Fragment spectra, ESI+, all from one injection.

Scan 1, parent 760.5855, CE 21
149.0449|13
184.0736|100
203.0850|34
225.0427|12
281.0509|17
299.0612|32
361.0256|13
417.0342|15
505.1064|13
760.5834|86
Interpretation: [M+H]+ of PC 34:1, C42H82NO8P (rule-based lipid annotation). Eluted at 25.9 min.
Peaks: 760.5834 = C42H83NO8P+ (precursor); 203.0850 = C16H11+; 184.0736 = C5H15NO4P+; 149.0449 = C5H9O5+

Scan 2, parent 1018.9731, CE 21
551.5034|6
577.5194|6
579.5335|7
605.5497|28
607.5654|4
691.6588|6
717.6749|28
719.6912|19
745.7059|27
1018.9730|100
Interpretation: Level 3: TG 62:1 | C65H124O6 | [M+NH4]+. Eluted at 14.5 min.
Peaks: 1018.9730 = C65H128NO6+ (precursor); 745.7059 = C49H93O4+; 719.6912 = C47H91O4+; 717.6749 = C47H89O4+; 691.6588 = C45H87O4+; 607.5654 = C39H75O4+; 605.5497 = C39H73O4+; 579.5335 = C37H71O4+; 577.5194 = C37H69O4+

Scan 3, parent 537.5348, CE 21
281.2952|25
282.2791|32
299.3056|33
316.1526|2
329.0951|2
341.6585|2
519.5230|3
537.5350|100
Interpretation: C34H69N2O2+; most likely C34H68N2O2 as [M+H]+. No structure assigned. Likely class: Fatty Acyls. Eluted at 17.8 min.
Peaks: 537.5350 = C34H69N2O2+ (precursor); 299.3056 = C18H39N2O+; 282.2791 = C18H36NO+; 281.2952 = C18H37N2+
Candidates for C34H68N2O2 [M+H]+, with the chance of each: N-[2-(hexadecanoylamino)ethyl]hexadecanamide, CCCCCCCCCCCCCCCC(=O)NCCNC(=O)CCCCCCCCCCCCCCC (57%); none of these (43%)

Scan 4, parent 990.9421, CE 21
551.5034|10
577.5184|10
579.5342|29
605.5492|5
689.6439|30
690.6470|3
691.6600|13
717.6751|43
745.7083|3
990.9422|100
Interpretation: triacylglycerol; TG 60:1; C63H120O6; [M+NH4]+. Eluted at 14.1 min.
Peaks: 990.9422 = C63H124NO6+ (precursor); 745.7083 = C49H93O4+; 717.6751 = C47H89O4+; 691.6600 = C45H87O4+; 689.6439 = C45H85O4+; 605.5492 = C39H73O4+; 579.5342 = C37H71O4+; 577.5184 = C37H69O4+; 551.5034 = C35H67O4+

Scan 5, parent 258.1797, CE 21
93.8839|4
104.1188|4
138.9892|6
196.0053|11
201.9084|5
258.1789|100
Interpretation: No confident match or formula. Eluted at 14.7 min.

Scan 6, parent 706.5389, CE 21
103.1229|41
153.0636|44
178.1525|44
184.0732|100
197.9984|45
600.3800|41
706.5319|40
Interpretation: PC 30:0, C38H76NO8P, [M+H]+; phosphatidylcholine by its class-specific fragments. Eluted at 26.5 min.
Peaks: 706.5319 = C38H77NO8P+ (precursor); 184.0732 = C5H15NO4P+

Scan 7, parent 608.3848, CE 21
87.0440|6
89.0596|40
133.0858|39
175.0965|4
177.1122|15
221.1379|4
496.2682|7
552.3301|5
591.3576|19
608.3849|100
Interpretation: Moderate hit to HO-PEG13-OH, OCCOCCOCCOCCOCCOCCOCCOCCOCCOCCOCCOCCOCCO; C26H54O14 as [M+NH4]+. The formula is firmer than the structure. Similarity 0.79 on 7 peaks. Eluted at 21.9 min.
Peaks: 608.3849 = C26H58NO14+ (precursor); 221.1379 = C10H21O5+; 177.1122 = C8H17O4+; 133.0858 = C6H13O3+; 89.0596 = C4H9O2+; 87.0440 = C4H7O2+

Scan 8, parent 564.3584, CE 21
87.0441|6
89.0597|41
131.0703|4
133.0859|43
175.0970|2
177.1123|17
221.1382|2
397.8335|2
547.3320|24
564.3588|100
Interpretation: Tentative: dodecaethylene glycol (C24H50O13, [M+NH4]+), C(COCCOCCOCCOCCOCCOCCO)OCCOCCOCCOCCOCCO, or a close isomer. Compound class: Organic oxygen compounds / Organooxygen compounds. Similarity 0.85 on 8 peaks. Eluted at 21.9 min.
Peaks: 564.3588 = C24H54NO13+ (precursor); 547.3320 = C24H51O13+ (loss of NH3); 221.1382 = C10H21O5+; 177.1123 = C8H17O4+; 175.0970 = C8H15O4+; 133.0859 = C6H13O3+; 131.0703 = C6H11O3+; 89.0597 = C4H9O2+; 87.0441 = C4H7O2+

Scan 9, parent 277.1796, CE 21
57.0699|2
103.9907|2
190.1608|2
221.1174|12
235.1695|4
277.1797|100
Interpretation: Composition C17H25O3+; not identified further. Eluted at 26.6 min.
Peaks: 277.1797 = C17H25O3+ (precursor); 235.1695 = C15H23O2+ (loss of C2H2O); 221.1174 = C13H17O3+ (loss of C4H8); 57.0699 = C4H9+
Candidates for C17H24O3 [M+H]+, with the chance of each: (2,6-ditert-butyl-4-formylphenyl) acetate, CC(=O)Oc1c(C(C)(C)C)cc(C=O)cc1C(C)(C)C (14%); none of these (86%)

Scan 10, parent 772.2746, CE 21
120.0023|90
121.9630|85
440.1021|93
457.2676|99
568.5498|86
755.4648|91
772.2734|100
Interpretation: No annotation. Eluted at 24.4 min.

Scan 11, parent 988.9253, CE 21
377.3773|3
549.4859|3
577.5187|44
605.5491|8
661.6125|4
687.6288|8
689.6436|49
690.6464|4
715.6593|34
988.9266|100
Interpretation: [M+NH4]+ of TG 60:2, C63H118O6 (rule-based lipid annotation). Eluted at 13.8 min.
Peaks: 988.9266 = C63H122NO6+ (precursor); 715.6593 = C47H87O4+; 689.6436 = C45H85O4+; 687.6288 = C45H83O4+; 661.6125 = C43H81O4+; 605.5491 = C39H73O4+; 577.5187 = C37H69O4+; 377.3773 = C26H49O+

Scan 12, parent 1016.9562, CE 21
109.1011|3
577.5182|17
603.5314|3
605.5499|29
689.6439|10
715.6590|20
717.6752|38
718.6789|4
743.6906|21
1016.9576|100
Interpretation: Lipid: TG 62:2 (C65H122O6, [M+NH4]+). Eluted at 14.2 min.
Peaks: 1016.9576 = C65H126NO6+ (precursor); 743.6906 = C49H91O4+; 717.6752 = C47H89O4+; 715.6590 = C47H87O4+; 689.6439 = C45H85O4+; 605.5499 = C39H73O4+; 577.5182 = C37H69O4+; 109.1011 = C8H13+

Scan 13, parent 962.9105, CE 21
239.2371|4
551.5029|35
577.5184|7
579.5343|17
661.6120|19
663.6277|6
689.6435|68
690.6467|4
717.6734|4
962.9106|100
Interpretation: [M+NH4]+ of TG 58:1, C61H116O6 (rule-based lipid annotation). Eluted at 13.8 min.
Peaks: 962.9106 = C61H120NO6+ (precursor); 717.6734 = C47H89O4+; 689.6435 = C45H85O4+; 663.6277 = C43H83O4+; 661.6120 = C43H81O4+; 579.5343 = C37H71O4+; 577.5184 = C37H69O4+; 551.5029 = C35H67O4+; 239.2371 = C16H31O+

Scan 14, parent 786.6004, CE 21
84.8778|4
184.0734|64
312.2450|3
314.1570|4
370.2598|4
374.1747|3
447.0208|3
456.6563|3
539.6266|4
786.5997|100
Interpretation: Fragments are those of a phosphatidylcholine. Mass fits PC 36:2, C44H84NO8P, as [M+H]+. Eluted at 22.5 min.
Peaks: 786.5997 = C44H85NO8P+ (precursor); 370.2598 = C20H36NO5+; 184.0734 = C5H15NO4P+

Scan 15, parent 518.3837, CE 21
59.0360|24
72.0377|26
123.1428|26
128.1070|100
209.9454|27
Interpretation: Unassigned. Eluted at 19.8 min.

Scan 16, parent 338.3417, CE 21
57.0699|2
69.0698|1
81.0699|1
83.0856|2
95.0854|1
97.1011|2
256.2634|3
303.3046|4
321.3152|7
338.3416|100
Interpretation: C22H44NO+; most likely C22H43NO as [M+H]+. No structure assigned. Eluted at 27.6 min.
Peaks: 338.3416 = C22H44NO+ (precursor); 321.3152 = C22H41O+ (loss of NH3); 303.3046 = C22H39+ (loss of H2O + NH3); 256.2634 = C16H34NO+ (loss of C6H10); 97.1011 = C7H13+; 95.0854 = C7H11+; 83.0856 = C6H11+; 81.0699 = C6H9+; 69.0698 = C5H9+; 57.0699 = C4H9+

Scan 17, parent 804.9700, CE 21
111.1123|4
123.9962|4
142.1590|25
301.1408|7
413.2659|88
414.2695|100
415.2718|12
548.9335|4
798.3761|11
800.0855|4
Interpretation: Unassigned. Eluted at 16.3 min.

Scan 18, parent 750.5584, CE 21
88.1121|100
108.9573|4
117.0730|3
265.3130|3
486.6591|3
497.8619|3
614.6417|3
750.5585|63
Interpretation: Unknown. Eluted at 22.1 min.

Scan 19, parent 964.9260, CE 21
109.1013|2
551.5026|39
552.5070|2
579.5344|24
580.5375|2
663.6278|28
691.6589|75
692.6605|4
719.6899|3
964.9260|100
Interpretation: triacylglycerol; TG 58:0; C61H118O6; [M+NH4]+. Eluted at 14.1 min.
Peaks: 964.9260 = C61H122NO6+ (precursor); 719.6899 = C47H91O4+; 691.6589 = C45H87O4+; 663.6278 = C43H83O4+; 579.5344 = C37H71O4+; 551.5026 = C35H67O4+

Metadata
Source: Homo sapiens; human cytomegalovirus
MS platform: Thermo Orbitrap Exploris 240
Preparation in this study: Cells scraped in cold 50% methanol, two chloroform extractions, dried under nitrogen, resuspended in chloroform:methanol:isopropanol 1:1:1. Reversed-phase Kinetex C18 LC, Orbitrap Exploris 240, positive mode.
Time: 72 hours post infection
Method: positive mode, reversed phase C18
Treatment: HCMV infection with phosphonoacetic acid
Material: cultured primary fibroblast cells
Strain: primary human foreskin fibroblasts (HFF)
Dose: 100 ug/mL
Data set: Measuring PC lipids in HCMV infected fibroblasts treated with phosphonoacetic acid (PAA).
